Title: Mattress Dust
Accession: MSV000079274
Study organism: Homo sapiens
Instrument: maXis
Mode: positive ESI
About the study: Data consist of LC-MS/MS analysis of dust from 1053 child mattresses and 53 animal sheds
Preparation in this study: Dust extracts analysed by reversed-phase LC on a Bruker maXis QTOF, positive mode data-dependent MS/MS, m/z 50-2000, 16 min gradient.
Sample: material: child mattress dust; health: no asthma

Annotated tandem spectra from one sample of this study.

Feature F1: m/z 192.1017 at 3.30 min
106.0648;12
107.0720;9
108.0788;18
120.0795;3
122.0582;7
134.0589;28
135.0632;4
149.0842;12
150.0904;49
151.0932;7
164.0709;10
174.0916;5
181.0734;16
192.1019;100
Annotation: Composition C11H14NO2+; not identified further. Likely class: Pyridines and derivatives.
Peak assignments: 192.1019 = C11H14NO2+ precursor; 174.0916 = C11H12NO+ (loss of H2O); 164.0709 = C9H10NO2+ (loss of C2H4); 150.0904 = C9H12NO+ (loss of C2H2O); 134.0589 = C8H8NO+ (loss of C3H6O); 122.0582 = C7H8NO+ (loss of C4H6O); 120.0795 = C8H10N+ (loss of C3H4O2); 108.0788 = C7H10N+ (loss of C4H4O2); 106.0648 = C7H8N+ (loss of C4H6O2)

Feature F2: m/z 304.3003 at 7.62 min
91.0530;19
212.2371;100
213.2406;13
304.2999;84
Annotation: [M]+ of C21H38N: Benzododecinium, CCCCCCCCCCCC[N+](C)(C)Cc1ccccc1, or an isomer much like it. Likely class: Benzene and substituted derivatives.
Candidates for C21H38N [M]+, with the chance of each: Benzododecinium, CCCCCCCCCCCC[N+](C)(C)Cc1ccccc1 0.94; other 0.06
Peak assignments: 304.2999 = C21H38N+ precursor; 212.2371 = C14H30N+ (loss of C7H8); 91.0530 = C7H7+

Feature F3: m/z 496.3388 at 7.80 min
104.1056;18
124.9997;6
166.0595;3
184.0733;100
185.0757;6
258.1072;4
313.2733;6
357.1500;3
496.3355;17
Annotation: LPC 16:0, C24H50NO7P, [M+H]+; lysophosphatidylcholine by its class-specific fragments.
Peak assignments: 496.3355 = C24H51NO7P+ precursor; 313.2733 = C19H37O3+ (loss of C5H14NO4P); 184.0733 = C5H15NO4P+; 124.9997 = C2H6O4P+; 104.1056 = C5H14NO+

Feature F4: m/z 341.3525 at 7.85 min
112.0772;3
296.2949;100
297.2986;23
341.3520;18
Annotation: Composition C21H45N2O+; not identified further. Likely class: Fatty Acyls.
Candidates for C21H44N2O [M+H]+, with the chance of each: N-[3-(dimethylamino)propyl]hexadecanamide, CCCCCCCCCCCCCCCC(=O)NCCCN(C)C 0.35; N-[2-(dimethylamino)ethyl]heptadecanamide, CCCCCCCCCCCCCCCCC(=O)NCCN(C)C 0.16; N-[2-(dimethylamino)ethyl]-N-methylhexadecanamide, CCCCCCCCCCCCCCCC(=O)N(C)CCN(C)C 0.08; other 0.41
Peak assignments: 341.3520 = C21H45N2O+ precursor; 296.2949 = C19H38NO+ (loss of C2H7N)
